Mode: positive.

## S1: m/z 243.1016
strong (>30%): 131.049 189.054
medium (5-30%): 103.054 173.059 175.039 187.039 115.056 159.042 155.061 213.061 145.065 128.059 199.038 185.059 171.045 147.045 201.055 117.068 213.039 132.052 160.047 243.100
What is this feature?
The ion is C15H15O3+. (p = 1.00). Elutes at 425 s.
Fragment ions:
  103.054 C8H7+
  131.049 C9H7O+
  145.065 C10H9O+ (loss of C5H6O2)
  147.045 C9H7O2+ (loss of C6H8O)
  173.059 C11H9O2+ (loss of C4H6O)
  175.039 C10H7O3+ (loss of C5H8)
  185.059 C12H9O2+ (loss of C3H6O)
  187.039 C11H7O3+ (loss of C4H8)
  189.054 C11H9O3+ (loss of C4H6)
  199.038 C12H7O3+ (loss of C3H8)
  201.055 C12H9O3+ (loss of C3H6)
  243.100 C15H15O3+ (precursor)

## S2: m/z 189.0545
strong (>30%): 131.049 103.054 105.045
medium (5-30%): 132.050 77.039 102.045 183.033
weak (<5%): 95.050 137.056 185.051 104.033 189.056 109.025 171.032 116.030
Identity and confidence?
The ion is C11H9O3+. Possibly formed in the source. (p = 0.93). Elutes at 428 s.
Fragment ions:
  77.039 C6H5+
  103.054 C8H7+ (loss of C3H2O3)
  131.049 C9H7O+ (loss of C2H2O2)
  189.056 C11H9O3+ (precursor)

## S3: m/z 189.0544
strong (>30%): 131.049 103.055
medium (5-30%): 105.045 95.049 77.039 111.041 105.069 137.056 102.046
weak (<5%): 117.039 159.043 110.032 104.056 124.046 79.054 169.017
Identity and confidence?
The ion is C11H9O3+. (p = 0.99). Elutes at 430 s.
Fragment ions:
  77.039 C6H5+
  103.055 C8H7+ (loss of C3H2O3)
  105.069 C8H9+ (loss of C3O3)
  131.049 C9H7O+ (loss of C2H2O2)
Structure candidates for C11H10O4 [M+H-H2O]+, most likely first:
  8-(hydroxymethyl)-7-methoxy-2H-chromen-2-one, COc1ccc2ccc(=O)oc2c1CO: 11%
  none of these: 89%

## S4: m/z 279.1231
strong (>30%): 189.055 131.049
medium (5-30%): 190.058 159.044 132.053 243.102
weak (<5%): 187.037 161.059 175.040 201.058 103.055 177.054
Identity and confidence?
Level 2: Meranzin | C15H18O5 | [M+H]+ | COc1ccc2ccc(=O)oc2c1CC(O)C(C)(C)O. Belongs to Phenylpropanoids and polyketides > Coumarins and derivatives. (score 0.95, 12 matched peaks). Elutes at 465 s.
Fragment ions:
  131.049 C9H7O+
  159.044 C10H7O2+
  161.059 C10H9O2+
  177.054 C10H9O3+ (piece *c1c(OC)ccc2ccc(=O)oc12)
  189.055 C11H9O3+ (piece *Cc1c(OC)ccc2ccc(=O)oc12)

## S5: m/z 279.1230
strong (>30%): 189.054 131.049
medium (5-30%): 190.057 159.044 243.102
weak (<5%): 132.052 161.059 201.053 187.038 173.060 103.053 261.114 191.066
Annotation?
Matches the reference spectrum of Meranzin. Formula C15H18O5, ion [M+H]+, structure COc1ccc2ccc(=O)oc2c1CC(O)C(C)(C)O. No standard was run, so an isomer is possible. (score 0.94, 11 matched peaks). Elutes at 469 s.
Fragment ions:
  131.049 C9H7O+
  159.044 C10H7O2+
  161.059 C10H9O2+
  173.060 C11H9O2+
  189.054 C11H9O3+ (piece *Cc1c(OC)ccc2ccc(=O)oc12)
  243.102 C15H15O3+ (loss of 2 H2O)

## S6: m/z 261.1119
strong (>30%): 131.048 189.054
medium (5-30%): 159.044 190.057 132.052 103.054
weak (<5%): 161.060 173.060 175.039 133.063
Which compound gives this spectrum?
The ion is C15H17O4+. Likely class: Coumarins and derivatives. (p = 1.00). Elutes at 473 s.
Fragment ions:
  103.054 C8H7+
  131.048 C9H7O+
  159.044 C10H7O2+
  189.054 C11H9O3+ (loss of C4H8O)

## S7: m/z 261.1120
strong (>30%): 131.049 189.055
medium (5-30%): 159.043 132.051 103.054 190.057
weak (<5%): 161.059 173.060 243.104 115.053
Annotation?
The ion is C15H17O4+. Likely class: Coumarins and derivatives. (p = 1.00). Elutes at 475 s.
Fragment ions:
  103.054 C8H7+
  131.049 C9H7O+
  159.043 C10H7O2+
  189.055 C11H9O3+ (loss of C4H8O)

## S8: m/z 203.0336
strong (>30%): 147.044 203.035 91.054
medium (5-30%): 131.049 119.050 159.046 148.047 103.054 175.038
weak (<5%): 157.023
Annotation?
Likely formula C11H6O4 ([M+H]+, ion C11H7O4+). Likely class: Coumarins and derivatives. (p = 1.00). Elutes at 482 s.
Fragment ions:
  103.054 C8H7+ (loss of C3O4)
  131.049 C9H7O+ (loss of C2O3)
  147.044 C9H7O2+ (loss of C2O2)
  175.038 C10H7O3+ (loss of CO)
  203.035 C11H7O4+ (precursor)
Structure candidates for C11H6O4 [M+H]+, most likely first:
  Xanthotoxol, O=c1ccc2cc3ccoc3c(O)c2o1: 30%
  Bergaptol, O=c1ccc2c(O)c3ccoc3cc2o1: 8%
  none of these: 62%

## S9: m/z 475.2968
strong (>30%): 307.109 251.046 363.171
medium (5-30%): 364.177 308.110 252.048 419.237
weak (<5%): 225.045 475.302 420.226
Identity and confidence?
Likely formula C28H43O4P ([M+H]+, ion C28H44O4P+). Likely class: Organic phosphoric acids and derivatives. (p = 0.90). Elutes at 498 s.
Fragment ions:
  251.046 C12H12O4P+
  307.109 C16H20O4P+
  363.171 C20H28O4P+
  475.302 C28H44O4P+ (precursor)
Structure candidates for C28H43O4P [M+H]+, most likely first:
  bis(2,4-ditert-butylphenyl) hydrogen phosphate, CC(C)(C)c1ccc(OP(=O)(O)Oc2ccc(C(C)(C)C)cc2C(C)(C)C)c(C(C)(C)C)c1: 30%
  bis(2,6-ditert-butylphenyl) hydrogen phosphate, CC(C)(C)c1cccc(C(C)(C)C)c1OP(=O)(O)Oc1c(C(C)(C)C)cccc1C(C)(C)C: 7%
  CC(C)(C)CC(C)(C)c1ccc(OP(=O)(O)Oc2ccc(C(C)(C)CC(C)(C)C)cc2)cc1: 4%
  bis(3,5-ditert-butylphenyl) hydrogen phosphate, CC(C)(C)c1cc(OP(=O)(O)Oc2cc(C(C)(C)C)cc(C(C)(C)C)c2)cc(C(C)(C)C)c1: 3%
  none of these: 56%

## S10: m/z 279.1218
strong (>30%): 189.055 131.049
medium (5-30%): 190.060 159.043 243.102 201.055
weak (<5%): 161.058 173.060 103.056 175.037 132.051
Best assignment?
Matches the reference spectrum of Meranzin. Formula C15H18O5, ion [M+H]+, structure COc1ccc2ccc(=O)oc2c1CC(O)C(C)(C)O. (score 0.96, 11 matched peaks). Elutes at 531 s.
Fragment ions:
  131.049 C9H7O+
  159.043 C10H7O2+
  173.060 C11H9O2+
  189.055 C11H9O3+ (piece *Cc1c(OC)ccc2ccc(=O)oc12)
  201.055 C12H9O3+ (loss of C3H10O2)
  243.102 C15H15O3+ (loss of 2 H2O)

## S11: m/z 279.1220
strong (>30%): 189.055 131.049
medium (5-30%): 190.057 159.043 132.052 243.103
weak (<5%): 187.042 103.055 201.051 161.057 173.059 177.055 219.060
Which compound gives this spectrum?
Neutral formula C15H18O5 ([M+H]+); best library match Meranzin, SMILES COc1ccc2ccc(=O)oc2c1CC(O)C(C)(C)O. Stereochemistry is not determined. Compound class: Phenylpropanoids and polyketides > Coumarins and derivatives. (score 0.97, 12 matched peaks). Elutes at 532 s.
Fragment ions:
  131.049 C9H7O+
  159.043 C10H7O2+
  173.059 C11H9O2+
  177.055 C10H9O3+ (piece *c1c(OC)ccc2ccc(=O)oc12)
  189.055 C11H9O3+ (piece *Cc1c(OC)ccc2ccc(=O)oc12)

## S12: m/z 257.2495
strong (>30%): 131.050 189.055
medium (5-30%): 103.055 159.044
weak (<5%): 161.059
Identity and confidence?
Unknown. Elutes at 534 s.

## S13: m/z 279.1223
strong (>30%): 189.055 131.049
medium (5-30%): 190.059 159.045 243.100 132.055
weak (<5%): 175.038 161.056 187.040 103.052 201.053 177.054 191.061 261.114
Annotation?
Best ion formula, uncertain: C15H19O5+. This ion alone may not settle the call. (p = 0.56). Elutes at 562 s.
Fragment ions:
  131.049 C9H7O+
  189.055 C11H9O3+ (loss of C4H10O2)

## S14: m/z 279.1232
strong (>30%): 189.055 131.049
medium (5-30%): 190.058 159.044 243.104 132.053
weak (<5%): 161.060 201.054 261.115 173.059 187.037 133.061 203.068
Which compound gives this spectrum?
Neutral formula C15H18O5 ([M+H]+); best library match Meranzin, SMILES CC(C)(O)C(O)Cc1c(OC)ccc2ccc(=O)oc12. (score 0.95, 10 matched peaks). Elutes at 594 s.
Fragment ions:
  131.049 C9H7O+
  159.044 C10H7O2+
  161.060 C10H9O2+
  173.059 C11H9O2+
  189.055 C11H9O3+ (piece *Cc1c(OC)ccc2ccc(=O)oc12)
  201.054 C12H9O3+ (loss of C3H10O2)

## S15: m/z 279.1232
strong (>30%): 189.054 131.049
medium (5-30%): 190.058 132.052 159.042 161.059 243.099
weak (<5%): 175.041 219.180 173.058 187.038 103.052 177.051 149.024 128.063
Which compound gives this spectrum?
Best ion formula, uncertain: C15H19O5+. This ion alone may not settle the call. (p = 0.52). Elutes at 596 s.
Fragment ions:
  131.049 C9H7O+
  161.059 C10H9O2+
  189.054 C11H9O3+ (loss of C4H10O2)

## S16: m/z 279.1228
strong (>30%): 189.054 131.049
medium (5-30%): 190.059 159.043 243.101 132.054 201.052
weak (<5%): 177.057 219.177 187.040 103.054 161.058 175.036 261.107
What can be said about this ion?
Best ion formula, uncertain: C15H19O5+. This ion alone may not settle the call. (p = 0.63). Elutes at 626 s.
Fragment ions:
  131.049 C9H7O+
  189.054 C11H9O3+ (loss of C4H10O2)
  243.101 C15H15O3+ (loss of 2 H2O)

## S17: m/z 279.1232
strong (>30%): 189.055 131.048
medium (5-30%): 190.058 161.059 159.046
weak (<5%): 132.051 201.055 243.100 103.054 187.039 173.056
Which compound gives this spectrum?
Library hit: Meranzin; C15H18O5; [M+H]+; COc1ccc2ccc(=O)oc2c1CC(O)C(C)(C)O. A positional isomer or stereoisomer could give the same spectrum. (Coumarins and derivatives). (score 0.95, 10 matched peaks). Elutes at 627 s.
Fragment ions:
  131.048 C9H7O+
  161.059 C10H9O2+
  189.055 C11H9O3+ (piece *Cc1c(OC)ccc2ccc(=O)oc12)
  201.055 C12H9O3+ (loss of C3H10O2)

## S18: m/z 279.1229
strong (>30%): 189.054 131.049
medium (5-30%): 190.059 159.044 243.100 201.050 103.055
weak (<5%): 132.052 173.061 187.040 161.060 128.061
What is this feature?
[M+H]+ of Meranzin (C15H18O5); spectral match. c1cc(=O)oc2c(CC(O)C(C)(C)O)c(OC)ccc12 A positional isomer or stereoisomer could give the same spectrum. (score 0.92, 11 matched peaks). Elutes at 657 s.
Fragment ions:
  131.049 C9H7O+
  159.044 C10H7O2+
  161.060 C10H9O2+
  189.054 C11H9O3+ (piece *Cc1c(OC)ccc2ccc(=O)oc12)

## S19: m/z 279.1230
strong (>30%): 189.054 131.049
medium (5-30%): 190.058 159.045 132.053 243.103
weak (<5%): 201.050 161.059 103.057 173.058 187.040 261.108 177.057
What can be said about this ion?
Putatively Meranzin (C15H18O5, [M+H]+): COc1ccc2ccc(=O)oc2c1CC(O)C(C)(C)O A positional isomer or stereoisomer could give the same spectrum. Belongs to Phenylpropanoids and polyketides / Coumarins and derivatives. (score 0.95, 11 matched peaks). Elutes at 659 s.
Fragment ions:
  131.049 C9H7O+
  159.045 C10H7O2+
  161.059 C10H9O2+
  189.054 C11H9O3+ (piece *Cc1c(OC)ccc2ccc(=O)oc12)

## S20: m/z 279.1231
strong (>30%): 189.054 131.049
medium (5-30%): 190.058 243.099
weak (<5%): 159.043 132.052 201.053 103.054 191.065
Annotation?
Level 2: Meranzin | C15H18O5 | [M+H]+ | o1c(=O)ccc2ccc(OC)c(CC(O)C(C)(C)O)c12. Belongs to Phenylpropanoids and polyketides > Coumarins and derivatives. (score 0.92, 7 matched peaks). Elutes at 754 s.
Fragment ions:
  131.049 C9H7O+
  189.054 C11H9O3+ (piece *Cc1c(OC)ccc2ccc(=O)oc12)

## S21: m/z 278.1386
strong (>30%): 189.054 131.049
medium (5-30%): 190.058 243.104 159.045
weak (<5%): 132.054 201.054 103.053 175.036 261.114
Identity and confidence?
The ion is C15H20NO4+. This ion alone may not settle the call. (p = 0.93). Elutes at 805 s.
Fragment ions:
  131.049 C9H7O+
  159.045 C10H7O2+
  189.054 C11H9O3+ (loss of C4H11NO)
  201.054 C12H9O3+ (loss of C3H11NO)

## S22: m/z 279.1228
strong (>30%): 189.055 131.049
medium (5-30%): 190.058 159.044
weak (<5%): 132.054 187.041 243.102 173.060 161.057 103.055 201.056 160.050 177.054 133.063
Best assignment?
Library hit: Meranzin; C15H18O5; [M+H]+; COc1ccc2ccc(=O)oc2c1CC(O)C(C)(C)O. (Phenylpropanoids and polyketides / Coumarins and derivatives). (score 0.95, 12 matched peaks). Elutes at 815 s.
Fragment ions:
  131.049 C9H7O+
  159.044 C10H7O2+
  173.060 C11H9O2+
  177.054 C10H9O3+ (piece *c1c(OC)ccc2ccc(=O)oc12)
  189.055 C11H9O3+ (piece *Cc1c(OC)ccc2ccc(=O)oc12)
  243.102 C15H15O3+ (loss of 2 H2O)

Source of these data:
Source given for the study: food metagenome
MS platform: maXis
Extract: ethanol
Method: dilution 1x
Data set: GFOP - Food - Plate16 fruit/veg
